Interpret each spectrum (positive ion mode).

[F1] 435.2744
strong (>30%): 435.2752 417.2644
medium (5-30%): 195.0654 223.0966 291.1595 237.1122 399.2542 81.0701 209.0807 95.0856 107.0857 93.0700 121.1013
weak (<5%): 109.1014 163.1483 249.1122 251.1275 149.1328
The ion is C25H39O6+. Confidence 1.00. Retention 531 s.
Assigned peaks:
  81.0701 = C6H9+
  93.0700 = C7H9+
  95.0856 = C7H11+
  107.0857 = C8H11+
  109.1014 = C8H13+
  121.1013 = C9H13+
  149.1328 = C11H17+
  163.1483 = C12H19+
  195.0654 = C10H11O4+
  209.0807 = C11H13O4+
  223.0966 = C12H15O4+
  237.1122 = C13H17O4+ (C12H22O2 lost)
  249.1122 = C14H17O4+ (C11H22O2 lost)
  251.1275 = C14H19O4+ (C11H20O2 lost)
  291.1595 = C17H23O4+ (C8H16O2 lost)
  399.2542 = C25H35O4+ (2 H2O lost)
  417.2644 = C25H37O5+ (H2O lost)
  435.2752 = C25H39O6+ (precursor)

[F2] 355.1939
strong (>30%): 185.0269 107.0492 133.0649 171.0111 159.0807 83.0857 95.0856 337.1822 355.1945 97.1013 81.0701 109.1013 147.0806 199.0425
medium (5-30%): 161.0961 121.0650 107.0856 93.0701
Ion formula probably C19H31O4S+. Confidence 0.79. Retention 535 s.
Assigned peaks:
  81.0701 = C6H9+
  83.0857 = C6H11+
  93.0701 = C7H9+
  95.0856 = C7H11+
  97.1013 = C7H13+
  107.0492 = C7H7O+
  107.0856 = C8H11+
  109.1013 = C8H13+
  121.0650 = C8H9O+
  133.0649 = C9H9O+
  147.0806 = C10H11O+
  159.0807 = C11H11O+ (C8H20O3S lost)
  161.0961 = C11H13O+ (C8H18O3S lost)
  171.0111 = C7H7O3S+ (C12H24O lost)
  185.0269 = C8H9O3S+ (C11H22O lost)
  199.0425 = C9H11O3S+ (C10H20O lost)
  355.1945 = C19H31O4S+ (precursor)

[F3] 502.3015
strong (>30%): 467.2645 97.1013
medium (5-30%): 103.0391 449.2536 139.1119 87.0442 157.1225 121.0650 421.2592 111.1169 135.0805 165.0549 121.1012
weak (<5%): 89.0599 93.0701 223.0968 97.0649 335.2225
C25H44NO9+; most likely C25H40O9 as [M+NH4]+. No structure assigned. Confidence 0.94. Retention 536 s.
Assigned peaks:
  87.0442 = C4H7O2+
  89.0599 = C4H9O2+
  93.0701 = C7H9+
  97.0649 = C6H9O+
  97.1013 = C7H13+
  103.0391 = C4H7O3+
  111.1169 = C8H15+
  121.0650 = C8H9O+
  121.1012 = C9H13+
  135.0805 = C9H11O+
  139.1119 = C9H15O+
  157.1225 = C9H17O2+
  165.0549 = C9H9O3+
  223.0968 = C12H15O4+
  421.2592 = C24H37O6+ (CH7NO3 lost)
  449.2536 = C25H37O7+ (2 H2O + NH3 lost)
  467.2645 = C25H39O8+ (H2O + NH3 lost)

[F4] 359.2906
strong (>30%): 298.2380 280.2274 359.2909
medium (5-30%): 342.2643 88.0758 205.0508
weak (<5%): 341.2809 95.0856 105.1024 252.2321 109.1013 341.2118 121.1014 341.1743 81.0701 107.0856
C19H39N2O4+; most likely C19H38N2O4 as [M+H]+. No structure assigned. Confidence 0.98. Retention 537 s.
Assigned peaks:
  88.0758 = C4H10NO+
  280.2274 = C17H30NO2+ (C2H9NO2 lost)
  298.2380 = C17H32NO3+ (C2H7NO lost)
  342.2643 = C19H36NO4+ (NH3 lost)
  359.2909 = C19H39N2O4+ (precursor)

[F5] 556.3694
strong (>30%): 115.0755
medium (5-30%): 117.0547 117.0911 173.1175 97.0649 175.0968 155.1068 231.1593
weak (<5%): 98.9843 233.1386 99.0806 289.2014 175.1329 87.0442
C26H54NO11+; most likely C26H50O11 as [M+NH4]+. No structure assigned. Confidence 0.99. Retention 538 s.
Assigned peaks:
  97.0649 = C6H9O+
  115.0755 = C6H11O2+
  117.0547 = C5H9O3+
  117.0911 = C6H13O2+
  155.1068 = C9H15O2+
  173.1175 = C9H17O3+
  175.0968 = C8H15O4+
  231.1593 = C12H23O4+

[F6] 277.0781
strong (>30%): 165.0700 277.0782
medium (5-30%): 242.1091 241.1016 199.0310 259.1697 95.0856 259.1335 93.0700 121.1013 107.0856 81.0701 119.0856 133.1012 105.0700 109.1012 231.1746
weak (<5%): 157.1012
The ion is C19H14Cl+. Confidence 0.99. Retention 540 s.
Assigned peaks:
  93.0700 = C7H9+ (C12H5Cl lost)
  105.0700 = C8H9+ (C11H5Cl lost)
  165.0700 = C13H9+ (C6H5Cl lost)
  199.0310 = C13H8Cl+ (C6H6 lost)
  241.1016 = C19H13+ (HCl lost)
  242.1091 = C19H14+•
  277.0782 = C19H14Cl+ (precursor)

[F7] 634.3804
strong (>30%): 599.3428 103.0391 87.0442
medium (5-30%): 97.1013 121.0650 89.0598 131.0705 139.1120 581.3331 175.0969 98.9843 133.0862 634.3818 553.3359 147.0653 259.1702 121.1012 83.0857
C31H56NO12+; most likely C31H52O12 as [M+NH4]+. No structure assigned. Confidence 0.99. Retention 541 s.
Assigned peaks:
  83.0857 = C6H11+
  87.0442 = C4H7O2+
  89.0598 = C4H9O2+
  97.1013 = C7H13+
  103.0391 = C4H7O3+
  121.0650 = C8H9O+
  121.1012 = C9H13+
  131.0705 = C6H11O3+
  139.1120 = C9H15O+
  147.0653 = C6H11O4+
  175.0969 = C8H15O4+
  259.1702 = C17H23O2+
  553.3359 = C30H49O9+ (CH7NO3 lost)
  581.3331 = C31H49O10+ (2 H2O + NH3 lost)
  599.3428 = C31H51O11+ (H2O + NH3 lost)
  634.3818 = C31H56NO12+ (precursor)

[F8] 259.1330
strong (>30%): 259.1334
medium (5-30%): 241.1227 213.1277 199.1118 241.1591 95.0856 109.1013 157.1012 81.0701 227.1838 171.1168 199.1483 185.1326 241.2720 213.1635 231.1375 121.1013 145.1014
The ion is C16H19O3+. Confidence 1.00. Retention 547 s.
Assigned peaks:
  81.0701 = C6H9+ (C10H10O3 lost)
  95.0856 = C7H11+ (C9H8O3 lost)
  109.1013 = C8H13+ (C8H6O3 lost)
  121.1013 = C9H13+ (C7H6O3 lost)
  145.1014 = C11H13+ (C5H6O3 lost)
  157.1012 = C12H13+ (C4H6O3 lost)
  171.1168 = C13H15+ (C3H4O3 lost)
  185.1326 = C14H17+ (C2H2O3 lost)
  199.1118 = C14H15O+ (C2H4O2 lost)
  213.1277 = C15H17O+ (CH2O2 lost)
  231.1375 = C15H19O2+ (CO lost)
  241.1227 = C16H17O2+ (H2O lost)
  259.1334 = C16H19O3+ (precursor)

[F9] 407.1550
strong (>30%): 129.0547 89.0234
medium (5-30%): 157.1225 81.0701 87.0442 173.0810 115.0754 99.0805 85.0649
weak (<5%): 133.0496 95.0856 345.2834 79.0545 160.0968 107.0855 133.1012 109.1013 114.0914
Ion formula probably C17H27O11+. Confidence 0.56. Retention 550 s.
Assigned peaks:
  81.0701 = C6H9+
  85.0649 = C5H9O+
  87.0442 = C4H7O2+
  89.0234 = C3H5O3+
  99.0805 = C6H11O+
  115.0754 = C6H11O2+
  129.0547 = C6H9O3+
  133.0496 = C5H9O4+
  157.1225 = C9H17O2+
  173.0810 = C8H13O4+

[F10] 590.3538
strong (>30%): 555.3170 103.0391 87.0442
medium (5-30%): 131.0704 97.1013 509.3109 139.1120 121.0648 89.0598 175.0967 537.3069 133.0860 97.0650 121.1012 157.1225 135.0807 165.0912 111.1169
C29H52NO11+; most likely C29H48O11 as [M+NH4]+. No structure assigned. Confidence 0.95. Retention 551 s.
Assigned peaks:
  87.0442 = C4H7O2+
  89.0598 = C4H9O2+
  97.0650 = C6H9O+
  97.1013 = C7H13+
  103.0391 = C4H7O3+
  111.1169 = C8H15+
  121.0648 = C8H9O+
  121.1012 = C9H13+
  131.0704 = C6H11O3+
  135.0807 = C9H11O+
  139.1120 = C9H15O+
  157.1225 = C9H17O2+
  165.0912 = C10H13O2+
  175.0967 = C8H15O4+
  509.3109 = C28H45O8+ (CH7NO3 lost)
  537.3069 = C29H45O9+ (2 H2O + NH3 lost)
  555.3170 = C29H47O10+ (H2O + NH3 lost)

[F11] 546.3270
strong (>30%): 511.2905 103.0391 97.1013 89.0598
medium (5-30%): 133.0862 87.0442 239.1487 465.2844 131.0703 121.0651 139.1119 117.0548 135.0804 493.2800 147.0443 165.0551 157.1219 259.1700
C27H48NO10+; most likely C27H44O10 as [M+NH4]+. No structure assigned. Confidence 0.97. Retention 553 s.
Assigned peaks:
  87.0442 = C4H7O2+
  89.0598 = C4H9O2+
  97.1013 = C7H13+
  103.0391 = C4H7O3+
  117.0548 = C5H9O3+
  121.0651 = C8H9O+
  131.0703 = C6H11O3+
  135.0804 = C9H11O+
  139.1119 = C9H15O+
  147.0443 = C9H7O2+
  157.1219 = C9H17O2+
  165.0551 = C9H9O3+
  239.1487 = C10H23O6+
  259.1700 = C17H23O2+
  465.2844 = C26H41O7+ (CH7NO3 lost)
  493.2800 = C27H41O8+ (2 H2O + NH3 lost)
  511.2905 = C27H43O9+ (H2O + NH3 lost)

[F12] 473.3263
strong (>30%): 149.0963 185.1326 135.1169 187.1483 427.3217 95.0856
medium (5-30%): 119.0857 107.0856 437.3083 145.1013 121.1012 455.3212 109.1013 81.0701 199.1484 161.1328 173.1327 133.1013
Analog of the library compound (C=C(C)C1CCC2(C(=O)O)CCC3(C)C(CCC4C5(C)CCC(=O)C(C)(C)C5C(O)CC43C)C12); mass difference +1.9793, +O -CH2. 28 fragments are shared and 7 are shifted. That gives C29H44O5 ([M+H]+). The formula is firmer than the structure. Retention 554 s.
Assigned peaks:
  81.0701 = C6H9+
  95.0856 = C7H11+
  107.0856 = C8H11+
  109.1013 = C8H13+
  119.0857 = C9H11+
  121.1012 = C9H13+
  135.1169 = C10H15+
  145.1013 = C11H13+
  149.0963 = C10H13O+
  161.1328 = C12H17+
  173.1327 = C13H17+
  185.1326 = C14H17+
  187.1483 = C14H19+
  199.1484 = C15H19+

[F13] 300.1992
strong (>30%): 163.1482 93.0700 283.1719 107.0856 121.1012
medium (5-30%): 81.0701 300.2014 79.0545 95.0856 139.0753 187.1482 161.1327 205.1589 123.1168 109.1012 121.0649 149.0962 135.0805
The ion is C16H30NO2S+. Confidence 0.93. Retention 559 s.
Assigned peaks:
  79.0545 = C6H7+
  81.0701 = C6H9+
  93.0700 = C7H9+
  95.0856 = C7H11+
  107.0856 = C8H11+ (C8H19NO2S lost)
  109.1012 = C8H13+ (C8H17NO2S lost)
  121.0649 = C8H9O+ (C8H21NOS lost)
  121.1012 = C9H13+ (C7H17NO2S lost)
  123.1168 = C9H15+ (C7H15NO2S lost)
  135.0805 = C9H11O+ (C7H19NOS lost)
  139.0753 = C8H11O2+ (C8H19NS lost)
  149.0962 = C10H13O+ (C6H17NOS lost)
  161.1327 = C12H17+ (C4H13NO2S lost)
  163.1482 = C12H19+ (C4H11NO2S lost)
  187.1482 = C14H19+ (C2H11NO2S lost)
  205.1589 = C14H21O+ (C2H9NOS lost)
  283.1719 = C16H27O2S+ (NH3 lost)
  300.2014 = C16H30NO2S+ (precursor)

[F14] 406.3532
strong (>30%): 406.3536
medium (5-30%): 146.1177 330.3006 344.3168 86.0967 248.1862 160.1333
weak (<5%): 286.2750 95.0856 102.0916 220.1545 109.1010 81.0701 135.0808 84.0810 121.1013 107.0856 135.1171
The ion is C22H48NO5+. Confidence 0.96. Retention 573 s.
Assigned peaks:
  81.0701 = C6H9+
  84.0810 = C5H10N+
  86.0967 = C5H12N+
  95.0856 = C7H11+
  102.0916 = C5H12NO+
  107.0856 = C8H11+
  109.1010 = C8H13+
  121.1013 = C9H13+
  135.0808 = C9H11O+
  135.1171 = C10H15+
  146.1177 = C7H16NO2+
  160.1333 = C8H18NO2+
  220.1545 = C10H22NO4+ (C12H26O lost)
  248.1862 = C12H26NO4+ (C10H22O lost)
  286.2750 = C17H36NO2+ (C5H12O3 lost)
  330.3006 = C19H40NO3+ (C3H8O2 lost)
  344.3168 = C20H42NO3+ (C2H6O2 lost)
  406.3536 = C22H48NO5+ (precursor)

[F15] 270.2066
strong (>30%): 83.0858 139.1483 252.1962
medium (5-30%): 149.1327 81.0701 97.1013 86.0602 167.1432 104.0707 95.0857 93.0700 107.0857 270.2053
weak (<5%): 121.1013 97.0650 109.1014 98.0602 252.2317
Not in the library, but it fragments like FA 11:1 amide of valine offset by -14.0157 = -CH2. (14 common, 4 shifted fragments) So [M+H]+ of C15H27NO3. Treat the relationship as a lead only. Retention 575 s.
Assigned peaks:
  81.0701 = C6H9+ (C9H19NO3 lost)
  83.0858 = C6H11+ (C9H17NO3 lost)
  86.0602 = C4H8NO+ (C11H20O2 lost)
  93.0700 = C7H9+ (C8H19NO3 lost)
  95.0857 = C7H11+ (C8H17NO3 lost)
  97.0650 = C6H9O+ (C9H19NO2 lost)
  97.1013 = C7H13+ (C8H15NO3 lost)
  104.0707 = C4H10NO2+ (C11H18O lost)
  107.0857 = C8H11+ (C7H17NO3 lost)
  109.1014 = C8H13+ (C7H15NO3 lost)
  121.1013 = C9H13+ (C6H15NO3 lost)
  149.1327 = C11H17+ (C4H11NO3 lost)
  167.1432 = C11H19O+ (C4H9NO2 lost)
  252.1962 = C15H26NO2+ (H2O lost)
  270.2053 = C15H28NO3+ (precursor)

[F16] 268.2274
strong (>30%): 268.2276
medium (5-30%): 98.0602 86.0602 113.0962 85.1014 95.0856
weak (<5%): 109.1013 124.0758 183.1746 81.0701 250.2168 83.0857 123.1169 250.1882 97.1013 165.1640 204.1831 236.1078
The ion is C16H30NO2+. Confidence 1.00. Retention 576 s.
Assigned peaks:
  81.0701 = C6H9+ (C10H21NO2 lost)
  83.0857 = C6H11+ (C10H19NO2 lost)
  85.1014 = C6H13+ (C10H17NO2 lost)
  86.0602 = C4H8NO+ (C12H22O lost)
  95.0856 = C7H11+ (C9H19NO2 lost)
  97.1013 = C7H13+ (C9H17NO2 lost)
  98.0602 = C5H8NO+ (C11H22O lost)
  109.1013 = C8H13+ (C8H17NO2 lost)
  113.0962 = C7H13O+ (C9H17NO lost)
  123.1169 = C9H15+ (C7H15NO2 lost)
  124.0758 = C7H10NO+ (C9H20O lost)
  165.1640 = C12H21+ (C4H9NO2 lost)
  183.1746 = C12H23O+ (C4H7NO lost)
  250.2168 = C16H28NO+ (H2O lost)
  268.2276 = C16H30NO2+ (precursor)

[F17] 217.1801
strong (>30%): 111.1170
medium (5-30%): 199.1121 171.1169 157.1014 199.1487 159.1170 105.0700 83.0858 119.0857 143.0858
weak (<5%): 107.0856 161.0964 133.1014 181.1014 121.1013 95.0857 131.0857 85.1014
C12H25O3+; most likely C12H24O3 as [M+H]+. No structure assigned. Confidence 0.97. Retention 580 s.
Assigned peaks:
  83.0858 = C6H11+ (C6H14O3 lost)
  105.0700 = C8H9+ (C4H16O3 lost)
  107.0856 = C8H11+ (C4H14O3 lost)
  111.1170 = C8H15+ (C4H10O3 lost)
  119.0857 = C9H11+ (C3H14O3 lost)

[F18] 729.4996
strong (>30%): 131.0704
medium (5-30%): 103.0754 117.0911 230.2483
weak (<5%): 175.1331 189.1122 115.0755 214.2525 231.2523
The ion is C36H73O14+. Class: Organooxygen compounds. Confidence 0.92. Retention 590 s.
Assigned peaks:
  103.0754 = C5H11O2+
  117.0911 = C6H13O2+
  131.0704 = C6H11O3+

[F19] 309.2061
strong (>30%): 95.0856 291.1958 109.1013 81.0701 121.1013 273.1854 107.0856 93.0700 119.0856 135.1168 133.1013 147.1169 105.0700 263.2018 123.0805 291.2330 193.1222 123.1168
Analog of FA 18:4; mass difference +31.9898, +O2. (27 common, 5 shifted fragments) That gives C18H28O4 ([M+H]+). The formula is firmer than the structure. Retention 591 s.
Assigned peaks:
  81.0701 = C6H9+
  93.0700 = C7H9+
  95.0856 = C7H11+
  105.0700 = C8H9+
  107.0856 = C8H11+
  109.1013 = C8H13+
  119.0856 = C9H11+ (C9H18O4 lost)
  121.1013 = C9H13+ (C9H16O4 lost)
  123.1168 = C9H15+ (C9H14O4 lost)
  135.1168 = C10H15+ (C8H14O4 lost)
  147.1169 = C11H15+ (C7H14O4 lost)
  193.1222 = C12H17O2+ (C6H12O2 lost)
  273.1854 = C18H25O2+ (2 H2O lost)
  291.1958 = C18H27O3+ (H2O lost)

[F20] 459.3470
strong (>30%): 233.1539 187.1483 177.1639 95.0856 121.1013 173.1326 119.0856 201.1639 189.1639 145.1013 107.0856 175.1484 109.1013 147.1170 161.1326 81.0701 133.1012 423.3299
C29H47O4+; most likely C29H46O4 as [M+H]+. No structure assigned. Class: Prenol lipids. Confidence 0.94. Retention 597 s.
Assigned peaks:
  81.0701 = C6H9+
  95.0856 = C7H11+
  107.0856 = C8H11+
  109.1013 = C8H13+
  119.0856 = C9H11+
  121.1013 = C9H13+
  145.1013 = C11H13+
  147.1170 = C11H15+
  161.1326 = C12H17+
  173.1326 = C13H17+
  175.1484 = C13H19+
  177.1639 = C13H21+
  187.1483 = C14H19+
  189.1639 = C14H21+
  201.1639 = C15H21+
  233.1539 = C15H21O2+

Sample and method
Source given for the study: environmental samples
Instrument: Q Exactive
Material: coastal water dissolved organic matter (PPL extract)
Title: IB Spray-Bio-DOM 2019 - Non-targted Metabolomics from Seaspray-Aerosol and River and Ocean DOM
